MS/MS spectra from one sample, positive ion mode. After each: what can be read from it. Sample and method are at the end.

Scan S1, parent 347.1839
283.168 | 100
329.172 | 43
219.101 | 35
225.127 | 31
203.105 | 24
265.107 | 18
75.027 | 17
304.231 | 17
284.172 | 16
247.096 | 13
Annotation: Ion formula C20H27O5+; adduct and structure open. (p = 1.00). Elutes at 7.8 min.
Candidates for C20H26O5 [M+H]+, with the chance of each: CC(CO)c1ccc2c(c1)C(=O)CC1C(C)(C(=O)O)CCC(O)C21C: 0.11; CC(O)(CO)c1ccc2c(c1)C(=O)CC1C(C)(C(=O)O)CCCC21C: 0.04; not listed: 0.85
Annotated peaks: 203.105: C13H15O2+; 219.101: C13H15O3+; 225.127: C16H17O+; 247.096: C14H15O4+; 265.107: C14H17O5+ (C6H10 lost); 283.168: C19H23O2+ (CH2O2 + H2O lost)

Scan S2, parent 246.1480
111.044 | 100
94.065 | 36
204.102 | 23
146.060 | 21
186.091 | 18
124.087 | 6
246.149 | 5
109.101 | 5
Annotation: Likely formula C15H19NO2 ([M+H]+, ion C15H20NO2+). (p = 0.81). Elutes at 9.2 min.
Annotated peaks: 94.065: C6H8N+; 109.101: C8H13+; 111.044: C6H7O2+; 146.060: C9H8NO+; 186.091: C12H12NO+ (C3H8O lost); 204.102: C12H14NO2+ (C3H6 lost); 246.149: C15H20NO2+ precursor

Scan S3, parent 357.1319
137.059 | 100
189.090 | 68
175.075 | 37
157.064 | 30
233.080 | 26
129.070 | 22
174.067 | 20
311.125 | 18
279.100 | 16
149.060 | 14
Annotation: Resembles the [M+H]+ spectrum of Nortrachelogenin (COc1cc(CC2COC(=O)C2(O)Cc2ccc(O)c(OC)c2)ccc1O, m/z 375.1438); the precursor differs by -H2O. That gives C20H21O6+. The link is tentative. Elutes at 8.2 min.
Annotated peaks: 129.070: C10H9+; 137.059: C8H9O2+; 149.060: C9H9O2+; 157.064: C11H9O+; 174.067: C11H10O2+•; 175.075: C11H11O2+; 189.090: C12H13O2+; 233.080: C13H13O4+; 279.100: C18H15O3+ (C2H6O3 lost)

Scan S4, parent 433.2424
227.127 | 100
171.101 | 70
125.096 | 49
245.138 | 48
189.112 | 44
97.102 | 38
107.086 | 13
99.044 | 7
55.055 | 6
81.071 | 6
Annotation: Best ion formula, uncertain: C21H37O9+. Elutes at 8.5 min.
Annotated peaks: 55.055: C4H7+; 81.071: C6H9+; 97.102: C7H13+; 99.044: C5H7O2+; 107.086: C8H11+; 125.096: C8H13O+; 171.101: C9H15O3+; 189.112: C9H17O4+; 227.127: C12H19O4+; 245.138: C12H21O5+

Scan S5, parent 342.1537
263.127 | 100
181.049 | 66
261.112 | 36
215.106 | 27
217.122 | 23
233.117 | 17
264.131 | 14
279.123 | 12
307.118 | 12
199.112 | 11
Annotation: Likely formula C16H20O7 ([M+NH4]+, ion C16H24NO7+). (p = 0.92). Elutes at 7.9 min.
Annotated peaks: 181.049: C9H9O4+; 199.112: C14H15O+; 215.106: C14H15O2+; 217.122: C14H17O2+; 233.117: C14H17O3+; 261.112: C15H17O4+ (CH7NO3 lost); 263.127: C15H19O4+ (CH5NO3 lost); 279.123: C15H19O5+ (CH5NO2 lost); 307.118: C16H19O6+ (H2O + NH3 lost)

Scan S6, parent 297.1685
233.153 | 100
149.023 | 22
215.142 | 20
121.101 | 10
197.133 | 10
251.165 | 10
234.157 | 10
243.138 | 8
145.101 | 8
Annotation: Likely formula C16H24O5 ([M+H]+, ion C16H25O5+). (p = 0.90). Elutes at 8.2 min.
Annotated peaks: 121.101: C9H13+; 145.101: C11H13+; 149.023: C8H5O3+; 197.133: C15H17+; 215.142: C15H19O+ (CH6O4 lost); 233.153: C15H21O2+ (CH2O2 + H2O lost); 243.138: C16H19O2+ (3 H2O lost); 251.165: C15H23O3+ (CH2O2 lost)

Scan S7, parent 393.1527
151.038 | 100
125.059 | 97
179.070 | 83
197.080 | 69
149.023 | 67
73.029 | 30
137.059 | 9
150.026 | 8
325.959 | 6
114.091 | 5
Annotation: Ion formula C20H25O8+; adduct and structure open. Class: Organooxygen compounds. (p = 1.00). Elutes at 7.3 min.
Annotated peaks: 73.029: C3H5O2+; 125.059: C7H9O2+; 137.059: C8H9O2+; 149.023: C8H5O3+; 151.038: C8H7O3+; 179.070: C10H11O3+; 197.080: C10H13O4+

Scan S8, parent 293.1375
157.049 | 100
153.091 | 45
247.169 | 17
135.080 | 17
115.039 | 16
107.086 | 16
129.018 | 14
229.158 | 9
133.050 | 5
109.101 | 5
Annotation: Ion formula C16H21O5+; adduct and structure open. (p = 0.94). Elutes at 8.4 min.
Annotated peaks: 107.086: C8H11+; 109.101: C8H13+; 115.039: C5H7O3+; 129.018: C5H5O4+; 133.050: C5H9O4+; 135.080: C9H11O+; 153.091: C9H13O2+; 157.049: C7H9O4+

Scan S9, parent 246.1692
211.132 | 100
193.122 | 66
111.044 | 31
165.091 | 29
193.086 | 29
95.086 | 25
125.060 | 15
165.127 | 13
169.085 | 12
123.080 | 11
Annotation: Likely formula C12H20O4 ([M+NH4]+, ion C12H24NO4+). (p = 0.99). Elutes at 7.6 min.
Annotated peaks: 95.086: C7H11+; 111.044: C6H7O2+; 123.080: C8H11O+; 125.060: C7H9O2+; 165.091: C10H13O2+ (C2H11NO2 lost); 165.127: C11H17O+ (CH7NO3 lost); 169.085: C9H13O3+ (C3H11NO lost); 193.122: C12H17O2+ (2 H2O + NH3 lost); 211.132: C12H19O3+ (H2O + NH3 lost)

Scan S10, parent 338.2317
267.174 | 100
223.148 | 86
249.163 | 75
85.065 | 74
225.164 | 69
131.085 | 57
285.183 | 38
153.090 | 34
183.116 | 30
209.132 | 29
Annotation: Likely formula C19H28O4 ([M+NH4]+, ion C19H32NO4+). (p = 0.92). Elutes at 8.3 min.
Candidates for C19H28O4 [M+NH4]+, with the chance of each: Monacolin J, CC1C=C2C=CC(C)C(CCC3CC(O)CC(=O)O3)C2C(O)C1: 0.08; CC12CCC(O)CC1=CC(O)C1C2CCC2(C)C(=O)CC(O)C12: 0.07; CC12CC(O)C3C(C(O)C=C4CC(O)CCC43C)C1CCC2=O: 0.06; not listed: 0.79
Annotated peaks: 85.065: C5H9O+; 131.085: C10H11+; 153.090: C9H13O2+; 183.116: C14H15+; 209.132: C16H17+; 223.148: C17H19+; 225.164: C17H21+; 249.163: C19H21+ (H11NO4 lost); 267.174: C19H23O+ (H9NO3 lost); 285.183: C19H25O2+ (2 H2O + NH3 lost)

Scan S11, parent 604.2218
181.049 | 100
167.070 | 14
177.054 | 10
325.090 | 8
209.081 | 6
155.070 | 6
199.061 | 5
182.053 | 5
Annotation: Likely formula C26H34O15 ([M+NH4]+, ion C26H38NO15+). (p = 0.99). Elutes at 7.2 min.
Candidates for C26H34O15 [M+NH4]+, with the chance of each: COc1cc(C(=O)OCC2OC(OC(CO)C(O)c3cc(OC)c(O)c(OC)c3)C(O)C(O)C2O)cc(OC)c1O: 0.45; COc1cc(C(=O)OCC2OC(Oc3c(OC)cc(C(O)C(O)CO)cc3OC)C(O)C(O)C2O)cc(OC)c1O (in silico): 0.10; not listed: 0.45
Annotated peaks: 155.070: C8H11O3+; 167.070: C9H11O3+; 177.054: C10H9O3+; 181.049: C9H9O4+; 199.061: C9H11O5+; 209.081: C11H13O4+; 325.090: C15H17O8+

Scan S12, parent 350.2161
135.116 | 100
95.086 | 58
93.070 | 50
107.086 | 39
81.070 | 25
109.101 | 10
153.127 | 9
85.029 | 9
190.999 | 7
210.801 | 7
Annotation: Likely formula C16H28O7 ([M+NH4]+, ion C16H32NO7+). (p = 0.97). Elutes at 7.4 min.
Candidates for C16H28O7 [M+NH4]+, with the chance of each: CC(C)C1(OC2OC(CO)C(O)C(O)C2O)CC=C(CO)CC1: 0.05; CC(C)=CCC(O)C(C)=CCOC1OC(CO)C(O)C(O)C1O: 0.05; not listed: 0.90
Annotated peaks: 81.070: C6H9+; 85.029: C4H5O2+; 93.070: C7H9+; 95.086: C7H11+; 107.086: C8H11+; 109.101: C8H13+; 135.116: C10H15+; 153.127: C10H17O+

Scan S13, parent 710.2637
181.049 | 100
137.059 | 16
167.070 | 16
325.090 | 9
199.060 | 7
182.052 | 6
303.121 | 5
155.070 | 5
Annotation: Likely formula C33H40O16 ([M+NH4]+, ion C33H44NO16+). Class: Tannins. (p = 0.99). Elutes at 7.6 min.
Annotated peaks: 137.059: C8H9O2+; 155.070: C8H11O3+; 167.070: C9H11O3+; 181.049: C9H9O4+; 199.060: C9H11O5+; 303.121: C17H19O5+; 325.090: C15H17O8+

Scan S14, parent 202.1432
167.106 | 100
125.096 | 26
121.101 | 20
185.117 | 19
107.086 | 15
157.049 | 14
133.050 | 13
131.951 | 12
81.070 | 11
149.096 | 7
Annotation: Likely formula C10H16O3 ([M+NH4]+, ion C10H20NO3+). (p = 0.93). Elutes at 7.7 min.
Annotated peaks: 81.070: C6H9+; 107.086: C8H11+ (C2H9NO3 lost); 121.101: C9H13+ (CH7NO3 lost); 125.096: C8H13O+ (C2H7NO2 lost); 149.096: C10H13O+ (2 H2O + NH3 lost); 167.106: C10H15O2+ (H2O + NH3 lost); 185.117: C10H17O3+ (NH3 lost)

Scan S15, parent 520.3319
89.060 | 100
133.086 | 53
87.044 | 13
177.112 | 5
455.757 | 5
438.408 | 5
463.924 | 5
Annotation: [M+NH4]+ of undecaethylene glycol (C22H46O12); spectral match. OCCOCCOCCOCCOCCOCCOCCOCCOCCOCCOCCO. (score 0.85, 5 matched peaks). Elutes at 7.2 min.
Annotated peaks: 87.044: C4H7O2+; 89.060: C4H9O2+ from *CCOCCO; 133.086: C6H13O3+ from *CCOCCOCCO; 177.112: C8H17O4+ from *CCOCCOCCOCCO

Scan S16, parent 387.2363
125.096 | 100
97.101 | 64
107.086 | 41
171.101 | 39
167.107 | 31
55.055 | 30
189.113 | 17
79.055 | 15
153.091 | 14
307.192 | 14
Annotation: Ion formula C20H35O7+; adduct and structure open. (p = 0.99). Elutes at 8.3 min.
Annotated peaks: 55.055: C4H7+; 79.055: C6H7+; 97.101: C7H13+; 107.086: C8H11+; 125.096: C8H13O+; 153.091: C9H13O2+; 167.107: C10H15O2+; 171.101: C9H15O3+; 189.113: C9H17O4+

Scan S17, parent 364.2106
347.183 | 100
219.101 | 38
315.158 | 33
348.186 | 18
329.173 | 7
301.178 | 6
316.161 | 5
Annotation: Likely formula C20H26O5 ([M+NH4]+, ion C20H30NO5+). (p = 0.99). Elutes at 8.7 min.
Candidates for C20H26O5 [M+NH4]+, with the chance of each: COC(=O)C1(C)CCCC2(C)c3cc(OC)c(C(=O)O)cc3CCC12: 0.07; COC(=O)c1cc(O)cc2c1CCC1C(C)(C(=O)OC)CCCC21C: 0.06; not listed: 0.87
Annotated peaks: 219.101: C13H15O3+; 301.178: C19H25O3+ (CH5NO2 lost); 315.158: C19H23O4+ (CH7NO lost); 329.173: C20H25O4+ (H2O + NH3 lost); 347.183: C20H27O5+ (NH3 lost)

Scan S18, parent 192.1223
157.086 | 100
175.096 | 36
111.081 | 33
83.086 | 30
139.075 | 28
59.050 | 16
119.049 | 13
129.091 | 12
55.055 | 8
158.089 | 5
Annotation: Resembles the [M+NH4]+ spectrum of gamma-Octanolactone (CCCCC1CCC(=O)O1, m/z 160.1332); the precursor differs by +O2. Ion C8H18NO4+, neutral C8H14O4. The link is tentative. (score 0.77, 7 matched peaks). Elutes at 7.7 min.
Annotated peaks: 55.055: C4H7+; 83.086: C6H11+; 129.091: C7H13O2+ (CH5NO2 lost); 139.075: C8H11O2+ (2 H2O + NH3 lost); 157.086: C8H13O3+ (H2O + NH3 lost); 175.096: C8H15O4+ (NH3 lost)

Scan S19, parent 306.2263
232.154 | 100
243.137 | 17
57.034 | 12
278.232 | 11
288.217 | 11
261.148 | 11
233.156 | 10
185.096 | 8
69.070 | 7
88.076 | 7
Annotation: Likely formula C15H31NO5 ([M+H]+, ion C15H32NO5+). (p = 0.74). Elutes at 8.2 min.
Candidates for C15H31NO5 [M+H]+, with the chance of each: 1-(5-butoxypentyl)-2-(hydroxymethyl)piperidine-3,4,5-triol, CCCCOCCCCCN1CC(O)C(O)C(O)C1CO: 0.18; not listed: 0.82
Annotated peaks: 57.034: C3H5O+; 69.070: C5H9+; 88.076: C4H10NO+; 232.154: C11H22NO4+ (C4H10O lost); 278.232: C14H32NO4+ (CO lost); 288.217: C15H30NO4+ (H2O lost)

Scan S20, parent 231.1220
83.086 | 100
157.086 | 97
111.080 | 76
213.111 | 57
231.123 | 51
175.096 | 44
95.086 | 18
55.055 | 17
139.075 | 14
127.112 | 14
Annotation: Ion formula C11H19O5+; adduct and structure open. (p = 0.99). Elutes at 7.5 min.
Annotated peaks: 55.055: C4H7+; 83.086: C6H11+; 95.086: C7H11+; 111.080: C7H11O+; 127.112: C8H15O+; 139.075: C8H11O2+ (C3H8O3 lost); 157.086: C8H13O3+ (C3H6O2 lost); 175.096: C8H15O4+ (C3H4O lost); 213.111: C11H17O4+ (H2O lost); 231.123: C11H19O5+ precursor

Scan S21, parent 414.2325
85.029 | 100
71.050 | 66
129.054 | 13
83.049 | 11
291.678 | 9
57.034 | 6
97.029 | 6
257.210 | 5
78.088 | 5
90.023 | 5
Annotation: Likely formula C17H32O10 ([M+NH4]+, ion C17H36NO10+). (p = 0.97). Elutes at 7.2 min.
Annotated peaks: 57.034: C3H5O+; 71.050: C4H7O+; 83.049: C5H7O+; 85.029: C4H5O2+; 97.029: C5H5O2+; 129.054: C6H9O3+; 257.210: C15H29O3+

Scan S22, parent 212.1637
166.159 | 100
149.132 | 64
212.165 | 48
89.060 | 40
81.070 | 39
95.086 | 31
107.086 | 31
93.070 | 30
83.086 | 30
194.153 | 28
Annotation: Ion formula C12H22NO2+; adduct and structure open. (p = 1.00). Elutes at 8.2 min.
Annotated peaks: 81.070: C6H9+; 83.086: C6H11+; 93.070: C7H9+; 95.086: C7H11+; 107.086: C8H11+; 149.132: C11H17+ (CH5NO2 lost); 166.159: C11H20N+ (CH2O2 lost); 194.153: C12H20NO+ (H2O lost); 212.165: C12H22NO2+ precursor

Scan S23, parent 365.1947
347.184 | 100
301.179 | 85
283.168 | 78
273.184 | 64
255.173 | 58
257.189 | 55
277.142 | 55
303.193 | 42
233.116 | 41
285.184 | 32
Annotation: Likely formula C20H28O6 ([M+H]+, ion C20H29O6+). (p = 0.90). Elutes at 8.4 min.
Annotated peaks: 233.116: C14H17O3+; 255.173: C18H23O+; 257.189: C18H25O+; 273.184: C18H25O2+ (C2H4O4 lost); 277.142: C16H21O4+ (C4H8O2 lost); 283.168: C19H23O2+ (CH6O4 lost); 285.184: C19H25O2+ (CH4O4 lost); 301.179: C19H25O3+ (CH2O2 + H2O lost); 347.184: C20H27O5+ (H2O lost)

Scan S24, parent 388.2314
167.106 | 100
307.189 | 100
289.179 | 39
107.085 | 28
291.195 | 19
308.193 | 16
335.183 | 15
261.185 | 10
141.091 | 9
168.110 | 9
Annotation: Likely formula C19H30O7 ([M+NH4]+, ion C19H34NO7+). (p = 0.91). Elutes at 8.2 min.
Annotated peaks: 107.085: C8H11+; 141.091: C8H13O2+; 167.106: C10H15O2+; 261.185: C17H25O2+; 289.179: C18H25O3+ (CH9NO4 lost); 291.195: C18H27O3+ (CH7NO4 lost); 307.189: C18H27O4+ (CH7NO3 lost); 335.183: C19H27O5+ (2 H2O + NH3 lost)

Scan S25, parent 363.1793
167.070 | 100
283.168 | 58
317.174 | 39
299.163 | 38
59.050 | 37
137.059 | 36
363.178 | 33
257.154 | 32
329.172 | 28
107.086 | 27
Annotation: Likely formula C20H26O6 ([M+H]+, ion C20H27O6+). (p = 0.84). Elutes at 8.0 min.
Annotated peaks: 59.050: C3H7O+; 107.086: C8H11+; 137.059: C8H9O2+; 167.070: C9H11O3+; 257.154: C17H21O2+; 283.168: C19H23O2+ (CH4O4 lost); 299.163: C19H23O3+ (CH2O2 + H2O lost); 317.174: C19H25O4+ (CH2O2 lost); 363.178: C20H27O6+ precursor

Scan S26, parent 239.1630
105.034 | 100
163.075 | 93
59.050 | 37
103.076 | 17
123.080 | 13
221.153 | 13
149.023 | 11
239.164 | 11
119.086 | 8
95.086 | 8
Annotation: Likely formula C14H22O3 ([M+H]+, ion C14H23O3+). (p = 0.91). Elutes at 8.4 min.
Annotated peaks: 59.050: C3H7O+; 95.086: C7H11+; 103.076: C5H11O2+; 105.034: C7H5O+; 119.086: C9H11+; 123.080: C8H11O+; 221.153: C14H21O2+ (H2O lost); 239.164: C14H23O3+ precursor

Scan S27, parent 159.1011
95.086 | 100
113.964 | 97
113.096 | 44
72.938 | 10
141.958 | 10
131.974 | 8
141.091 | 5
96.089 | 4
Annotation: Likely formula C8H14O3 ([M+H]+, ion C8H15O3+). (p = 0.95). Elutes at 7.5 min.
Annotated peaks: 95.086: C7H11+ (CH2O2 + H2O lost); 113.096: C7H13O+ (CH2O2 lost); 141.091: C8H13O2+ (H2O lost)

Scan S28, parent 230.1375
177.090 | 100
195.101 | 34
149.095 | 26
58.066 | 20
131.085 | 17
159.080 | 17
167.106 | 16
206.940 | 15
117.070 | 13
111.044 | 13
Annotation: Ion formula C11H20NO4+; adduct and structure open. (p = 1.00). Elutes at 8.1 min.
Annotated peaks: 111.044: C6H7O2+; 117.070: C9H9+; 131.085: C10H11+ (CH9NO4 lost); 149.095: C10H13O+ (CH7NO3 lost); 159.080: C11H11O+ (H9NO3 lost); 167.106: C10H15O2+ (CH5NO2 lost); 177.090: C11H13O2+ (2 H2O + NH3 lost); 195.101: C11H15O3+ (H2O + NH3 lost)

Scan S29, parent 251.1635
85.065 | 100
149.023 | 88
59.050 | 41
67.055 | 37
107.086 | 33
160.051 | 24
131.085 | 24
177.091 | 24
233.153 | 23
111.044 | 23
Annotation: Ion formula C15H23O3+; adduct and structure open. (p = 1.00). Elutes at 8.2 min.
Annotated peaks: 59.050: C3H7O+; 67.055: C5H7+; 85.065: C5H9O+; 107.086: C8H11+; 111.044: C6H7O2+; 131.085: C10H11+; 177.091: C11H13O2+ (C4H10O lost); 233.153: C15H21O2+ (H2O lost)

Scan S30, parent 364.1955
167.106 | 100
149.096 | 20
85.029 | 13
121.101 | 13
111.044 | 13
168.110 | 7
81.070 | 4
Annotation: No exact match. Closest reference: 2-methylidene-4-[(2R,3R,4S,5S,6R)-3,4,5-trihydroxy-6-(hydroxymethyl)oxan-2-yl]oxybutanoic acid, C=C(CCOC1OC(CO)C(O)C(O)C1O)C(=O)O ([M+NH4]+ 296.1340), shifted by +68.0626 (+C5H8). So [M+NH4]+ of C16H26O8. Treat the relationship as a lead only. Elutes at 7.3 min.
Annotated peaks: 81.070: C6H9+; 85.029: C4H5O2+; 121.101: C9H13+; 149.096: C10H13O+; 167.106: C10H15O2+

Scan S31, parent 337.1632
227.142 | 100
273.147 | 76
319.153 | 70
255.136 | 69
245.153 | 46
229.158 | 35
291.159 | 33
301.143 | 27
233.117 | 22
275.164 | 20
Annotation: Likely formula C18H24O6 ([M+H]+, ion C18H25O6+). (p = 0.93). Elutes at 8.0 min.
Annotated peaks: 227.142: C16H19O+; 229.158: C16H21O+; 233.117: C14H17O3+; 245.153: C16H21O2+ (C2H4O4 lost); 255.136: C17H19O2+ (CH6O4 lost); 273.147: C17H21O3+ (CH2O2 + H2O lost); 275.164: C17H23O3+ (CH2O3 lost); 291.159: C17H23O4+ (CH2O2 lost); 301.143: C18H21O4+ (2 H2O lost); 319.153: C18H23O5+ (H2O lost)

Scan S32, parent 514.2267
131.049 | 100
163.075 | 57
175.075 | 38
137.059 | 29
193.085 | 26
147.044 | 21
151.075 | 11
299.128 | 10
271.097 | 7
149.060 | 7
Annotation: Likely formula C24H32O11 ([M+NH4]+, ion C24H36NO11+). (p = 0.97). Elutes at 7.3 min.
Annotated peaks: 131.049: C9H7O+; 137.059: C8H9O2+; 147.044: C9H7O2+; 149.060: C9H9O2+; 151.075: C9H11O2+; 163.075: C10H11O2+; 175.075: C11H11O2+; 193.085: C11H13O3+; 271.097: C16H15O4+

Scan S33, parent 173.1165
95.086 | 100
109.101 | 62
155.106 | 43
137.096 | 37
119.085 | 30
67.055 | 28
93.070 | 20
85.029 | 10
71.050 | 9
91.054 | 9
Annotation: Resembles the [M+H]+ spectrum of gamma-Decalactone (CCCCCCC1CCC(=O)O1, m/z 171.1380); the precursor differs by +O -CH2. Formula C9H16O3, [M+H]+. The scaffold is a hypothesis. Elutes at 8.4 min.
Annotated peaks: 67.055: C5H7+; 71.050: C4H7O+; 85.029: C4H5O2+ (C5H12O lost); 91.054: C7H7+ (C2H10O3 lost); 93.070: C7H9+ (C2H8O3 lost); 95.086: C7H11+ (C2H6O3 lost); 109.101: C8H13+ (CH2O2 + H2O lost); 119.085: C9H11+ (3 H2O lost); 137.096: C9H13O+ (2 H2O lost); 155.106: C9H15O2+ (H2O lost)

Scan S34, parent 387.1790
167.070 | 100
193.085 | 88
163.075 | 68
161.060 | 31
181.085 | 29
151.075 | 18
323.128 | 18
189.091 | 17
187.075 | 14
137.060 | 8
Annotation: Ion formula C22H27O6+; adduct and structure open. (p = 0.95). Elutes at 7.6 min.
Candidates for C22H28O7 [M+H-H2O]+, with the chance of each: COCC=Cc1ccc(OC(CO)Cc2cc(OC)c(O)c(OC)c2)c(OC)c1 (in silico): 0.12; COCC=Cc1ccc(OC(COC)C(O)c2ccc(O)c(OC)c2)c(OC)c1: 0.08; not listed: 0.80
Annotated peaks: 137.060: C8H9O2+; 151.075: C9H11O2+; 161.060: C10H9O2+; 163.075: C10H11O2+; 167.070: C9H11O3+; 181.085: C10H13O3+; 187.075: C12H11O2+; 189.091: C12H13O2+; 193.085: C11H13O3+; 323.128: C20H19O4+ (C2H8O2 lost)

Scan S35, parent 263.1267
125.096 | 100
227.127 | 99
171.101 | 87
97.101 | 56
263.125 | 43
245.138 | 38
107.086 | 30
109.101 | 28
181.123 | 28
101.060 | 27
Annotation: Ion formula C15H19O4+; adduct and structure open. (p = 0.94). Elutes at 7.8 min.
Annotated peaks: 97.101: C7H13+; 101.060: C5H9O2+; 107.086: C8H11+; 109.101: C8H13+; 125.096: C8H13O+; 171.101: C9H15O3+ (C6H4O lost); 181.123: C11H17O2+ (C4H2O2 lost); 263.125: C15H19O4+ precursor

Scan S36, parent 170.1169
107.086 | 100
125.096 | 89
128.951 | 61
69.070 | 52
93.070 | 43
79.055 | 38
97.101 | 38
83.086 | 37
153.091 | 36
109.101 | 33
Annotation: Ion formula C9H16NO2+; adduct and structure open. (p = 0.92). Elutes at 7.4 min.
Annotated peaks: 69.070: C5H9+; 79.055: C6H7+ (C3H9NO2 lost); 83.086: C6H11+ (C3H5NO2 lost); 93.070: C7H9+ (C2H7NO2 lost); 97.101: C7H13+ (C2H3NO2 lost); 107.086: C8H11+ (CH5NO2 lost); 109.101: C8H13+ (CH3NO2 lost); 125.096: C8H13O+ (CH3NO lost); 153.091: C9H13O2+ (NH3 lost)

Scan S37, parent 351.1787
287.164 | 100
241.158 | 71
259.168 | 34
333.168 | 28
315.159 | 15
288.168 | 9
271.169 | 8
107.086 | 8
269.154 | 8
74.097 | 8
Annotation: Likely formula C19H26O6 ([M+H]+, ion C19H27O6+). (p = 0.95). Elutes at 8.0 min.
Annotated peaks: 107.086: C8H11+; 241.158: C17H21O+; 259.168: C17H23O2+ (C2H4O4 lost); 269.154: C18H21O2+ (CH6O4 lost); 271.169: C18H23O2+ (CH4O4 lost); 287.164: C18H23O3+ (CH2O2 + H2O lost); 315.159: C19H23O4+ (2 H2O lost); 333.168: C19H25O5+ (H2O lost)

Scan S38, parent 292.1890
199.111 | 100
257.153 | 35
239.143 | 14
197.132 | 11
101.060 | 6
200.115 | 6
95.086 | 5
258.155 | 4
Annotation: Likely formula C17H22O3 ([M+NH4]+, ion C17H26NO3+). (p = 0.98). Elutes at 9.1 min.
Annotated peaks: 95.086: C7H11+; 101.060: C5H9O2+; 197.132: C15H17+ (C2H9NO3 lost); 199.111: C14H15O+ (C3H11NO2 lost); 239.143: C17H19O+ (2 H2O + NH3 lost); 257.153: C17H21O2+ (H2O + NH3 lost)

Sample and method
Listed for the study as a whole: Bacteria, Fungi
Acquired on: Q Exactive Plus
Setting: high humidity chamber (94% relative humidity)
Material: building material coupon swab
Title: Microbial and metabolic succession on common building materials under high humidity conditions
